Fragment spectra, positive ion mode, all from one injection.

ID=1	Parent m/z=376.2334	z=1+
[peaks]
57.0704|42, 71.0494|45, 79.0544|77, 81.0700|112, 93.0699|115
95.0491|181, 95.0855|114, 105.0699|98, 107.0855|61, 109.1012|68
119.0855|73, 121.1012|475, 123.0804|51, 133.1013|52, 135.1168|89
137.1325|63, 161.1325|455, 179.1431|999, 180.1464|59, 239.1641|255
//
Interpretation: C18H34NO7+; most likely C18H30O7 as [M+NH4]+. No structure assigned. Confidence 0.97. RT 314 s.
Assigned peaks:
- m/z 57.0704 C4H9+
- m/z 71.0494 C4H7O+
- m/z 79.0544 C6H7+
- m/z 81.0700 C6H9+
- m/z 93.0699 C7H9+
- m/z 95.0491 C6H7O+
- m/z 95.0855 C7H11+
- m/z 105.0699 C8H9+
- m/z 107.0855 C8H11+
- m/z 109.1012 C8H13+
- m/z 119.0855 C9H11+
- m/z 121.1012 C9H13+
- m/z 123.0804 C8H11O+
- m/z 135.1168 C10H15+
- m/z 137.1325 C10H17+
- m/z 161.1325 C12H17+
- m/z 179.1431 C12H19O+
- m/z 239.1641 C14H23O3+

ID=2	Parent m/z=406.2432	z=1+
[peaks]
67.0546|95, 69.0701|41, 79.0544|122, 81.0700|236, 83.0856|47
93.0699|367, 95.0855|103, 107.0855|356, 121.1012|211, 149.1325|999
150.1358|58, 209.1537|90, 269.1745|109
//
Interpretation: C19H36NO8+; most likely C19H32O8 as [M+NH4]+. No structure assigned. Class: Carboxylic acids and derivatives. Confidence 1.00. RT 319 s.
Assigned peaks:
- m/z 67.0546 C5H7+
- m/z 69.0701 C5H9+
- m/z 79.0544 C6H7+
- m/z 81.0700 C6H9+
- m/z 83.0856 C6H11+
- m/z 93.0699 C7H9+
- m/z 95.0855 C7H11+
- m/z 107.0855 C8H11+
- m/z 121.1012 C9H13+
- m/z 149.1325 C11H17+
- m/z 209.1537 C13H21O2+
- m/z 269.1745 C15H25O4+

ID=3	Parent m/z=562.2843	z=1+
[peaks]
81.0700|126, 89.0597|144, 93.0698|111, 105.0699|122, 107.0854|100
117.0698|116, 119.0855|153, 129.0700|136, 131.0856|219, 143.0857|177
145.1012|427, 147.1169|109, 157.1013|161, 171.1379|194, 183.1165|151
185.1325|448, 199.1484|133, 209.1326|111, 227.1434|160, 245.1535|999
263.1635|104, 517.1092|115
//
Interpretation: C26H44NO12+; most likely C26H40O12 as [M+NH4]+. No structure assigned. Confidence 1.00. RT 322 s.
Assigned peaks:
- m/z 81.0700 C6H9+
- m/z 89.0597 C4H9O2+
- m/z 93.0698 C7H9+
- m/z 105.0699 C8H9+
- m/z 107.0854 C8H11+
- m/z 117.0698 C9H9+
- m/z 119.0855 C9H11+
- m/z 129.0700 C10H9+
- m/z 131.0856 C10H11+
- m/z 143.0857 C11H11+
- m/z 145.1012 C11H13+
- m/z 147.1169 C11H15+
- m/z 157.1013 C12H13+
- m/z 171.1379 C10H19O2+
- m/z 183.1165 C14H15+
- m/z 185.1325 C14H17+
- m/z 199.1484 C15H19+
- m/z 209.1326 C16H17+
- m/z 227.1434 C16H19O+
- m/z 245.1535 C16H21O2+
- m/z 263.1635 C16H23O3+

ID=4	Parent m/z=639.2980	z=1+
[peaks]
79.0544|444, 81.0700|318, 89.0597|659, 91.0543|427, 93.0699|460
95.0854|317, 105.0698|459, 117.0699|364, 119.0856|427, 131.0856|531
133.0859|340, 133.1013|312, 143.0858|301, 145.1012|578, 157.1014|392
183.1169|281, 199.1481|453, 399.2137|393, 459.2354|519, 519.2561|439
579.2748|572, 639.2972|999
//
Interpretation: C30H48NaO13+; most likely C30H48O13 as [M+Na]+. No structure assigned. This ion alone may not settle the call. Confidence 0.91. RT 325 s.
Assigned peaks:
- m/z 79.0544 C6H7+
- m/z 81.0700 C6H9+
- m/z 89.0597 C4H9O2+
- m/z 91.0543 C7H7+
- m/z 93.0699 C7H9+
- m/z 95.0854 C7H11+
- m/z 105.0698 C8H9+
- m/z 117.0699 C9H9+
- m/z 119.0856 C9H11+
- m/z 131.0856 C10H11+
- m/z 143.0858 C11H11+
- m/z 145.1012 C11H13+
- m/z 157.1014 C12H13+
- m/z 183.1169 C14H15+
- m/z 199.1481 C15H19+
- m/z 399.2137 C22H32NaO5+
- m/z 459.2354 C24H36NaO7+
- m/z 519.2561 C26H40NaO9+
- m/z 639.2972 C30H48NaO13+ precursor

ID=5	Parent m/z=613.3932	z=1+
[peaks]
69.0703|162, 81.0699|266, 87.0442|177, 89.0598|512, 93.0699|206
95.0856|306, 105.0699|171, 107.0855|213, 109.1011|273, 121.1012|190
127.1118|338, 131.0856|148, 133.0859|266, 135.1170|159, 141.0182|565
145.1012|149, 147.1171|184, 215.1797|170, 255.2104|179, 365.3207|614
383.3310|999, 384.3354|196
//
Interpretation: C33H57O10+; most likely C33H56O10 as [M+H]+. No structure assigned. Class: Steroids and steroid derivatives. Confidence 0.95. RT 312 s.
Assigned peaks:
- m/z 69.0703 C5H9+
- m/z 81.0699 C6H9+
- m/z 87.0442 C4H7O2+
- m/z 89.0598 C4H9O2+
- m/z 93.0699 C7H9+
- m/z 95.0856 C7H11+
- m/z 105.0699 C8H9+
- m/z 107.0855 C8H11+
- m/z 109.1011 C8H13+
- m/z 121.1012 C9H13+
- m/z 127.1118 C8H15O+
- m/z 131.0856 C10H11+
- m/z 135.1170 C10H15+
- m/z 141.0182 C6H5O4+
- m/z 145.1012 C11H13+
- m/z 147.1171 C11H15+
- m/z 215.1797 C16H23+
- m/z 255.2104 C19H27+
- m/z 383.3310 C27H43O+

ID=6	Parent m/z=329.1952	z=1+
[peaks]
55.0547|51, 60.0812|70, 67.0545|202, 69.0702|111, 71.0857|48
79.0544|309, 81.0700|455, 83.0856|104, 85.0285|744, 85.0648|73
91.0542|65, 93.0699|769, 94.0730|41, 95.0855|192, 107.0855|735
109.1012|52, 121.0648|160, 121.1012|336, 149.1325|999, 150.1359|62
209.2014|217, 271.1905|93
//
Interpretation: C17H29O6+; most likely C17H28O6 as [M+H]+. No structure assigned. Confidence 0.93. RT 322 s.
Assigned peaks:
- m/z 55.0547 C4H7+
- m/z 67.0545 C5H7+
- m/z 69.0702 C5H9+
- m/z 71.0857 C5H11+
- m/z 79.0544 C6H7+
- m/z 81.0700 C6H9+
- m/z 83.0856 C6H11+
- m/z 85.0285 C4H5O2+
- m/z 85.0648 C5H9O+
- m/z 91.0542 C7H7+
- m/z 93.0699 C7H9+
- m/z 95.0855 C7H11+
- m/z 107.0855 C8H11+
- m/z 109.1012 C8H13+
- m/z 121.0648 C8H9O+
- m/z 121.1012 C9H13+
- m/z 149.1325 C11H17+
- m/z 271.1905 C15H27O4+ loss of C2H2O2

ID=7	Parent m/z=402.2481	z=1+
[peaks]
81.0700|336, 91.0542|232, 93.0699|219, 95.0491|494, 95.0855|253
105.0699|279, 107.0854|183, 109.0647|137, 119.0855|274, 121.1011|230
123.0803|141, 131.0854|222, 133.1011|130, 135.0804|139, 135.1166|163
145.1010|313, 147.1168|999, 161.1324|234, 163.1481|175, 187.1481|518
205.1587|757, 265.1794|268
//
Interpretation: C20H36NO7+; most likely C20H32O7 as [M+NH4]+. No structure assigned. Confidence 0.99. RT 318 s.
Assigned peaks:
- m/z 81.0700 C6H9+
- m/z 91.0542 C7H7+
- m/z 93.0699 C7H9+
- m/z 95.0491 C6H7O+
- m/z 95.0855 C7H11+
- m/z 105.0699 C8H9+
- m/z 107.0854 C8H11+
- m/z 109.0647 C7H9O+
- m/z 119.0855 C9H11+
- m/z 121.1011 C9H13+
- m/z 123.0803 C8H11O+
- m/z 131.0854 C10H11+
- m/z 135.0804 C9H11O+
- m/z 135.1166 C10H15+
- m/z 145.1010 C11H13+
- m/z 147.1168 C11H15+
- m/z 161.1324 C12H17+
- m/z 163.1481 C12H19+
- m/z 187.1481 C14H19+
- m/z 205.1587 C14H21O+
- m/z 265.1794 C16H25O3+

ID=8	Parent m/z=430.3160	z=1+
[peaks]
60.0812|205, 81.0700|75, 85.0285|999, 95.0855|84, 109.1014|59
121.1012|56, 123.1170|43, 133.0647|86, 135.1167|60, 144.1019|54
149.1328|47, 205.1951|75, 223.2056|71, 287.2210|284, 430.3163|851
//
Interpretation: Fragments are those of a acylcarnitine. Mass fits CAR 16:1;O2, C23H43NO6, as [M+H]+. RT 324 s.
Assigned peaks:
- m/z 60.0812 C3H10N+
- m/z 81.0700 C6H9+
- m/z 85.0285 C4H5O2+
- m/z 95.0855 C7H11+
- m/z 109.1014 C8H13+
- m/z 121.1012 C9H13+
- m/z 123.1170 C9H15+
- m/z 133.0647 C9H9O+
- m/z 135.1167 C10H15+
- m/z 144.1019 C7H14NO2+
- m/z 149.1328 C11H17+
- m/z 205.1951 C15H25+
- m/z 223.2056 C15H27O+
- m/z 287.2210 C16H31O4+
- m/z 430.3163 C23H44NO6+ precursor

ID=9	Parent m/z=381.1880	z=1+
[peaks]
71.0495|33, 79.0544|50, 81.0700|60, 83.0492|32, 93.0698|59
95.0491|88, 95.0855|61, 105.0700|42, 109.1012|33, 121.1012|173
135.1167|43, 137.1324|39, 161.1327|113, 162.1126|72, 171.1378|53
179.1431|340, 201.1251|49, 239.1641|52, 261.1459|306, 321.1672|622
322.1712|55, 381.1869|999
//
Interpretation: C18H30NaO7+; most likely C18H30O7 as [M+Na]+. No structure assigned. Confidence 0.96. RT 314 s.
Assigned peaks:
- m/z 71.0495 C4H7O+
- m/z 79.0544 C6H7+
- m/z 81.0700 C6H9+
- m/z 83.0492 C5H7O+
- m/z 93.0698 C7H9+
- m/z 95.0491 C6H7O+
- m/z 95.0855 C7H11+
- m/z 105.0700 C8H9+
- m/z 109.1012 C8H13+
- m/z 121.1012 C9H13+
- m/z 135.1167 C10H15+
- m/z 137.1324 C10H17+
- m/z 161.1327 C12H17+
- m/z 171.1378 C10H19O2+
- m/z 179.1431 C12H19O+
- m/z 201.1251 C12H18NaO+
- m/z 239.1641 C14H23O3+
- m/z 261.1459 C14H22NaO3+
- m/z 321.1672 C16H26NaO5+ loss of C2H4O2
- m/z 381.1869 C18H30NaO7+ precursor

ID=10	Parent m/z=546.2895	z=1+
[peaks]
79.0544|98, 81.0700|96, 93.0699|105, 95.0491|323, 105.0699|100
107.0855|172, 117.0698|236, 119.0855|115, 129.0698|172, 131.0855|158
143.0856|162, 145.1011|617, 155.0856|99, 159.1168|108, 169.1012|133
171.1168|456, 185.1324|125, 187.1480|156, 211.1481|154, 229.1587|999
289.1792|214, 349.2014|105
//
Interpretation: C26H44NO11+; most likely C26H40O11 as [M+NH4]+. No structure assigned. Confidence 0.99. RT 313 s.
Assigned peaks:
- m/z 79.0544 C6H7+
- m/z 81.0700 C6H9+
- m/z 93.0699 C7H9+
- m/z 95.0491 C6H7O+
- m/z 105.0699 C8H9+
- m/z 107.0855 C8H11+
- m/z 117.0698 C9H9+
- m/z 119.0855 C9H11+
- m/z 129.0698 C10H9+
- m/z 131.0855 C10H11+
- m/z 143.0856 C11H11+
- m/z 145.1011 C11H13+
- m/z 155.0856 C12H11+
- m/z 159.1168 C12H15+
- m/z 169.1012 C13H13+
- m/z 171.1168 C13H15+
- m/z 185.1324 C14H17+
- m/z 187.1480 C14H19+
- m/z 211.1481 C16H19+
- m/z 229.1587 C16H21O+
- m/z 289.1792 C18H25O3+
- m/z 349.2014 C20H29O5+

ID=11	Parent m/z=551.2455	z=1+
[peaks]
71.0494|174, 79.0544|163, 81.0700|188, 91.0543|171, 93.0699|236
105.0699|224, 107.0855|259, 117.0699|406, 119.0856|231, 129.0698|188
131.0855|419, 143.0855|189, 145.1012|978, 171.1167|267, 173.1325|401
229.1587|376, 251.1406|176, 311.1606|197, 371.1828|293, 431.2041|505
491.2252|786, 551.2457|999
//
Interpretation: C26H40NaO11+; most likely C26H40O11 as [M+Na]+. No structure assigned. Confidence 0.99. RT 313 s.
Assigned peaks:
- m/z 71.0494 C4H7O+
- m/z 79.0544 C6H7+
- m/z 81.0700 C6H9+
- m/z 91.0543 C7H7+
- m/z 93.0699 C7H9+
- m/z 105.0699 C8H9+
- m/z 107.0855 C8H11+
- m/z 117.0699 C9H9+
- m/z 119.0856 C9H11+
- m/z 129.0698 C10H9+
- m/z 131.0855 C10H11+
- m/z 143.0855 C11H11+
- m/z 145.1012 C11H13+
- m/z 171.1167 C13H15+
- m/z 173.1325 C13H17+
- m/z 229.1587 C16H21O+
- m/z 251.1406 C16H20NaO+
- m/z 311.1606 C18H24NaO3+
- m/z 371.1828 C20H28NaO5+
- m/z 431.2041 C22H32NaO7+
- m/z 491.2252 C24H36NaO9+ loss of C2H4O2
- m/z 551.2457 C26H40NaO11+ precursor

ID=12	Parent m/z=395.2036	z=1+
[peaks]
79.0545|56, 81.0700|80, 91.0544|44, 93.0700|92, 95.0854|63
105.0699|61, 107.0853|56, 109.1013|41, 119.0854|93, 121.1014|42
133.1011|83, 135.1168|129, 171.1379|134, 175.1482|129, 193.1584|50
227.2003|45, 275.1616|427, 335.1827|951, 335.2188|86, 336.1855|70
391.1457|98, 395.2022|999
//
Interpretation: C19H32NaO7+; most likely C19H32O7 as [M+Na]+. No structure assigned. Confidence 0.98. RT 312 s.
Assigned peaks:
- m/z 79.0545 C6H7+
- m/z 81.0700 C6H9+
- m/z 91.0544 C7H7+
- m/z 93.0700 C7H9+
- m/z 95.0854 C7H11+
- m/z 105.0699 C8H9+
- m/z 107.0853 C8H11+
- m/z 109.1013 C8H13+
- m/z 119.0854 C9H11+
- m/z 121.1014 C9H13+
- m/z 135.1168 C10H15+
- m/z 171.1379 C10H19O2+
- m/z 175.1482 C13H19+
- m/z 193.1584 C13H21O+
- m/z 227.2003 C14H27O2+
- m/z 275.1616 C15H24NaO3+
- m/z 335.1827 C17H28NaO5+ loss of C2H4O2
- m/z 395.2022 C19H32NaO7+ precursor

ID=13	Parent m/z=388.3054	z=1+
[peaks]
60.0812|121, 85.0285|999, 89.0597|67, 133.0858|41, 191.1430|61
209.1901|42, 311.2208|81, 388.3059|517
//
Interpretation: CAR 14:0;O, C21H41NO5, [M+H]+; acylcarnitine by its class-specific fragments. RT 318 s.
Assigned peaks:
- m/z 60.0812 C3H10N+
- m/z 85.0285 C4H5O2+
- m/z 191.1430 C13H19O+
- m/z 209.1901 C14H25O+
- m/z 311.2208 C18H31O4+ loss of C3H11NO
- m/z 388.3059 C21H42NO5+ precursor

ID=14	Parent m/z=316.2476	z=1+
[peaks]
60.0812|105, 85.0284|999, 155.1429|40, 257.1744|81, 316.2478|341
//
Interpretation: C17H33NO4, seen as [M+H]+: CAR 10:0. (acylcarnitine). RT 308 s.
Assigned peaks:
- m/z 60.0812 C3H10N+
- m/z 85.0284 C4H5O2+
- m/z 155.1429 C10H19O+
- m/z 257.1744 C14H25O4+ loss of C3H9N
- m/z 316.2478 C17H34NO4+ precursor

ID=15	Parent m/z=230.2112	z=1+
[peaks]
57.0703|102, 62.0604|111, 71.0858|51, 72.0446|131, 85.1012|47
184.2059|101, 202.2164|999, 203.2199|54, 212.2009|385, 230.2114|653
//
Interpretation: Ion formula C13H28NO2+; adduct and structure open. Confidence 1.00. RT 325 s.
Assigned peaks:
- m/z 57.0703 C4H9+
- m/z 62.0604 C2H8NO+
- m/z 71.0858 C5H11+
- m/z 72.0446 C3H6NO+
- m/z 85.1012 C6H13+
- m/z 184.2059 C12H26N+ loss of CH2O2
- m/z 202.2164 C12H28NO+ loss of CO
- m/z 212.2009 C13H26NO+ loss of H2O
- m/z 230.2114 C13H28NO2+ precursor

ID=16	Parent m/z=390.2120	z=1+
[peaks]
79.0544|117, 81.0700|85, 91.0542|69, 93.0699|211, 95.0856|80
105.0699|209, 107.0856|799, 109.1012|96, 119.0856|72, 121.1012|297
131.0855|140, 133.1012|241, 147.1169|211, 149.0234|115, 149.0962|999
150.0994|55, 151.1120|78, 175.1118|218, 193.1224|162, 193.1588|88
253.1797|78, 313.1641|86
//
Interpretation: C18H32NO8+; most likely C18H28O8 as [M+NH4]+. No structure assigned. Class: Carboxylic acids and derivatives. Confidence 0.99. RT 322 s.
Assigned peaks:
- m/z 79.0544 C6H7+
- m/z 81.0700 C6H9+
- m/z 91.0542 C7H7+
- m/z 93.0699 C7H9+
- m/z 95.0856 C7H11+
- m/z 105.0699 C8H9+
- m/z 107.0856 C8H11+
- m/z 109.1012 C8H13+
- m/z 119.0856 C9H11+
- m/z 121.1012 C9H13+
- m/z 131.0855 C10H11+
- m/z 147.1169 C11H15+
- m/z 149.0234 C8H5O3+
- m/z 149.0962 C10H13O+
- m/z 151.1120 C10H15O+
- m/z 175.1118 C12H15O+
- m/z 193.1224 C12H17O2+
- m/z 193.1588 C13H21O+
- m/z 253.1797 C15H25O3+
- m/z 313.1641 C16H25O6+ loss of C2H7NO2

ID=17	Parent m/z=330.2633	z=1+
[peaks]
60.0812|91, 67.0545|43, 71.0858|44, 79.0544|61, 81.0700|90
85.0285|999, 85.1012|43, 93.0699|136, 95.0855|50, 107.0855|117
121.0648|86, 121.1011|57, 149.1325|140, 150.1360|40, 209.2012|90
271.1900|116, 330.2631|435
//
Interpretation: Fragments are those of a acylcarnitine. Mass fits CAR 11:0, C18H35NO4, as [M+H]+. RT 323 s.
Assigned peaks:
- m/z 60.0812 C3H10N+
- m/z 67.0545 C5H7+
- m/z 71.0858 C5H11+
- m/z 79.0544 C6H7+
- m/z 81.0700 C6H9+
- m/z 85.0285 C4H5O2+
- m/z 85.1012 C6H13+
- m/z 93.0699 C7H9+
- m/z 95.0855 C7H11+
- m/z 107.0855 C8H11+
- m/z 121.0648 C8H9O+
- m/z 121.1011 C9H13+
- m/z 149.1325 C11H17+
- m/z 271.1900 C15H27O4+ loss of C3H9N
- m/z 330.2631 C18H36NO4+ precursor

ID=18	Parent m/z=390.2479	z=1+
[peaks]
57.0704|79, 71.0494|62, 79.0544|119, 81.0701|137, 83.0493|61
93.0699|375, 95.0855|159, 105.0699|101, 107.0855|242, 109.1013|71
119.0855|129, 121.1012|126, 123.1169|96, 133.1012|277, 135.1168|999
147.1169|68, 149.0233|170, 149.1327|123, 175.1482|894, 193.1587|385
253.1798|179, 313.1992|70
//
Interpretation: Level 3: related to the [M+NH4]+ ion of 2-[2-[(Z)-pent-2-enyl]-3-[3,4,5-trihydroxy-6-(hydroxymethyl)oxan-2-yl]oxycyclopentyl]acetic acid, CCC=CCC1C(CC(=O)O)CCC1OC1OC(CO)C(O)C(O)C1O, with +CH2 -O (-1.9793 Da). Ion C19H36NO7+, neutral C19H32O7. The formula is firmer than the structure. RT 326 s.
Assigned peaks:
- m/z 57.0704 C4H9+
- m/z 79.0544 C6H7+
- m/z 81.0701 C6H9+
- m/z 83.0493 C5H7O+
- m/z 93.0699 C7H9+
- m/z 95.0855 C7H11+
- m/z 105.0699 C8H9+
- m/z 107.0855 C8H11+
- m/z 119.0855 C9H11+
- m/z 121.1012 C9H13+
- m/z 135.1168 C10H15+
- m/z 147.1169 C11H15+
- m/z 149.1327 C11H17+
- m/z 175.1482 C13H19+
- m/z 193.1587 C13H21O+

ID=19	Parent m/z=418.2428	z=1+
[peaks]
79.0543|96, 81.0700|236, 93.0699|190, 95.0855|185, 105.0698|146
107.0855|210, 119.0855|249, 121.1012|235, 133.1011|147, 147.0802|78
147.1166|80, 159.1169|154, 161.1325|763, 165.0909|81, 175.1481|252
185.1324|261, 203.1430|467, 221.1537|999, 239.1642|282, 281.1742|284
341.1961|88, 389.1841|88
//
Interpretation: C20H36NO8+; most likely C20H32O8 as [M+NH4]+. No structure assigned. Confidence 1.00. RT 318 s.
Assigned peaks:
- m/z 79.0543 C6H7+
- m/z 81.0700 C6H9+
- m/z 93.0699 C7H9+
- m/z 95.0855 C7H11+
- m/z 105.0698 C8H9+
- m/z 107.0855 C8H11+
- m/z 119.0855 C9H11+
- m/z 121.1012 C9H13+
- m/z 147.0802 C10H11O+
- m/z 147.1166 C11H15+
- m/z 159.1169 C12H15+
- m/z 161.1325 C12H17+
- m/z 165.0909 C10H13O2+
- m/z 175.1481 C13H19+
- m/z 185.1324 C14H17+
- m/z 203.1430 C14H19O+
- m/z 221.1537 C14H21O2+
- m/z 239.1642 C14H23O3+
- m/z 281.1742 C16H25O4+
- m/z 341.1961 C18H29O6+ loss of C2H7NO2

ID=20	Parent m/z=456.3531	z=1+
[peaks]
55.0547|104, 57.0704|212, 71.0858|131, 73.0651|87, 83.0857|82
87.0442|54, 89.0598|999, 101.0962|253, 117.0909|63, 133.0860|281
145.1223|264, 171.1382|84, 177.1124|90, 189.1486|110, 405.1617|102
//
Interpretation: C22H50NO8+; most likely C22H46O8 as [M+NH4]+. No structure assigned. Class: Organooxygen compounds. Confidence 0.92. RT 323 s.
Candidates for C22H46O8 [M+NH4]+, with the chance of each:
- 0.37 CCCCCCCCOCCOCCOCCOCCOCCOCCOCCO
- 0.06 CCCCC(CC)COCCOCCOCCOCCOCCOCCOCCO
- 0.57 not listed
Assigned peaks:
- m/z 55.0547 C4H7+
- m/z 57.0704 C4H9+
- m/z 71.0858 C5H11+
- m/z 73.0651 C4H9O+
- m/z 83.0857 C6H11+
- m/z 87.0442 C4H7O2+
- m/z 89.0598 C4H9O2+
- m/z 101.0962 C6H13O+
- m/z 117.0909 C6H13O2+
- m/z 145.1223 C8H17O2+
- m/z 171.1382 C10H19O2+
- m/z 177.1124 C8H17O4+
- m/z 189.1486 C10H21O3+

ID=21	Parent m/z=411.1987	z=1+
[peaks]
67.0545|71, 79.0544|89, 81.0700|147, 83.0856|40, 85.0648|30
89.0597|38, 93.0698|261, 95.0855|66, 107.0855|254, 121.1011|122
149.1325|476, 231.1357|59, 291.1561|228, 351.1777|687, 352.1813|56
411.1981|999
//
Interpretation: C19H32NaO8+; most likely C19H32O8 as [M+Na]+. No structure assigned. Class: Carboxylic acids and derivatives. Confidence 0.99. RT 322 s.
Assigned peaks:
- m/z 67.0545 C5H7+
- m/z 79.0544 C6H7+
- m/z 81.0700 C6H9+
- m/z 83.0856 C6H11+
- m/z 85.0648 C5H9O+
- m/z 89.0597 C4H9O2+
- m/z 93.0698 C7H9+
- m/z 95.0855 C7H11+
- m/z 107.0855 C8H11+
- m/z 121.1011 C9H13+
- m/z 149.1325 C11H17+
- m/z 231.1357 C13H20NaO2+
- m/z 291.1561 C15H24NaO4+
- m/z 351.1777 C17H28NaO6+ loss of C2H4O2
- m/z 411.1981 C19H32NaO8+ precursor

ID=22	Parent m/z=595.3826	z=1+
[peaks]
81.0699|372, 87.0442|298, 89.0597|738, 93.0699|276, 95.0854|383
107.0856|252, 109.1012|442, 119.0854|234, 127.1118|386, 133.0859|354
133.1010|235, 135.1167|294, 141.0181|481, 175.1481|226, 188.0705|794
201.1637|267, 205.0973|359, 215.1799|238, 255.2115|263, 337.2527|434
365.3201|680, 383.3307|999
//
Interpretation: Ion formula C33H55O9+; adduct and structure open. This ion alone may not settle the call. Confidence 0.92. RT 312 s.
Assigned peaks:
- m/z 81.0699 C6H9+
- m/z 87.0442 C4H7O2+
- m/z 93.0699 C7H9+
- m/z 95.0854 C7H11+
- m/z 107.0856 C8H11+
- m/z 109.1012 C8H13+
- m/z 119.0854 C9H11+
- m/z 127.1118 C8H15O+
- m/z 135.1167 C10H15+
- m/z 141.0181 C6H5O4+
- m/z 175.1481 C13H19+
- m/z 201.1637 C15H21+
- m/z 215.1799 C16H23+
- m/z 255.2115 C19H27+
- m/z 365.3201 C27H41+
- m/z 383.3307 C27H43O+

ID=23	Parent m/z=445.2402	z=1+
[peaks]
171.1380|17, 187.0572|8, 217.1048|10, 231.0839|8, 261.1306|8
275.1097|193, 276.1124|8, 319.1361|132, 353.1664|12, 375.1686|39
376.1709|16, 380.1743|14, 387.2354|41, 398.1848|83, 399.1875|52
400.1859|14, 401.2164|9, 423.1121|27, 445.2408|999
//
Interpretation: C20H38NaO9+; most likely C20H38O9 as [M+Na]+. No structure assigned. Confidence 0.99. RT 309 s.
Candidates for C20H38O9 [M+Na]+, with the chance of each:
- 0.43 CCCCCCCC(=O)OCCOCCOCCOCCOCCOCC(=O)O
- 0.15 CCCCC(CC)C(=O)OCCOCCOCCOCCOCCOCC(=O)O
- 0.42 not listed
Assigned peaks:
- m/z 171.1380 C10H19O2+
- m/z 187.0572 C6H12NaO5+
- m/z 217.1048 C8H18NaO5+
- m/z 231.0839 C8H16NaO6+
- m/z 261.1306 C10H22NaO6+
- m/z 275.1097 C10H20NaO7+
- m/z 319.1361 C12H24NaO8+
- m/z 387.2354 C18H36NaO7+ loss of C2H2O2
- m/z 445.2408 C20H38NaO9+ precursor

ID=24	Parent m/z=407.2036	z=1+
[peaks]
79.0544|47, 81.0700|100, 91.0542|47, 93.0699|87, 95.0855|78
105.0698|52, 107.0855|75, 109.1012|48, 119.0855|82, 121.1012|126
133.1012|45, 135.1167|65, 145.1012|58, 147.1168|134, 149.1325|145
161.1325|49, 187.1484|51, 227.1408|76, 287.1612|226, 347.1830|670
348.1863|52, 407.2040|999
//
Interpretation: C20H32NaO7+; most likely C20H32O7 as [M+Na]+. No structure assigned. Confidence 0.96. RT 314 s.
Assigned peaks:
- m/z 79.0544 C6H7+
- m/z 81.0700 C6H9+
- m/z 91.0542 C7H7+
- m/z 93.0699 C7H9+
- m/z 95.0855 C7H11+
- m/z 105.0698 C8H9+
- m/z 107.0855 C8H11+
- m/z 109.1012 C8H13+
- m/z 119.0855 C9H11+
- m/z 121.1012 C9H13+
- m/z 135.1167 C10H15+
- m/z 145.1012 C11H13+
- m/z 147.1168 C11H15+
- m/z 149.1325 C11H17+
- m/z 161.1325 C12H17+
- m/z 187.1484 C14H19+
- m/z 227.1408 C14H20NaO+
- m/z 287.1612 C16H24NaO3+
- m/z 347.1830 C18H28NaO5+ loss of C2H4O2
- m/z 407.2040 C20H32NaO7+ precursor

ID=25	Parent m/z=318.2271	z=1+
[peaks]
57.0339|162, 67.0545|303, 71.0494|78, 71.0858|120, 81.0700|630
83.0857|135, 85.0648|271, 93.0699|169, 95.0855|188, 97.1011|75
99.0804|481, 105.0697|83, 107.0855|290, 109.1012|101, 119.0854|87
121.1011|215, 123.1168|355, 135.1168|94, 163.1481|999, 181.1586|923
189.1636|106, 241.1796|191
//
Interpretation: Ion formula C16H32NO5+; adduct and structure open. Confidence 0.93. RT 324 s.
Assigned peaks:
- m/z 57.0339 C3H5O+
- m/z 67.0545 C5H7+
- m/z 71.0494 C4H7O+
- m/z 71.0858 C5H11+
- m/z 81.0700 C6H9+
- m/z 83.0857 C6H11+
- m/z 85.0648 C5H9O+
- m/z 93.0699 C7H9+
- m/z 95.0855 C7H11+
- m/z 97.1011 C7H13+
- m/z 99.0804 C6H11O+
- m/z 105.0697 C8H9+
- m/z 107.0855 C8H11+
- m/z 109.1012 C8H13+
- m/z 119.0854 C9H11+
- m/z 121.1011 C9H13+
- m/z 123.1168 C9H15+
- m/z 135.1168 C10H15+
- m/z 163.1481 C12H19+
- m/z 181.1586 C12H21O+
- m/z 189.1636 C14H21+
- m/z 241.1796 C14H25O3+ loss of C2H7NO2

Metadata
Species: Homo sapiens
Instrument: Q Exactive
Study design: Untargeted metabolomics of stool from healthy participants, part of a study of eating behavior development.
Sample: extract: ethanol-water (9:1); material: stool; method: C18 RP-UHPLC, Q Exactive, positive mode; clinical group: healthy
Data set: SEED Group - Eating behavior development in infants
Tags: Metabolomics
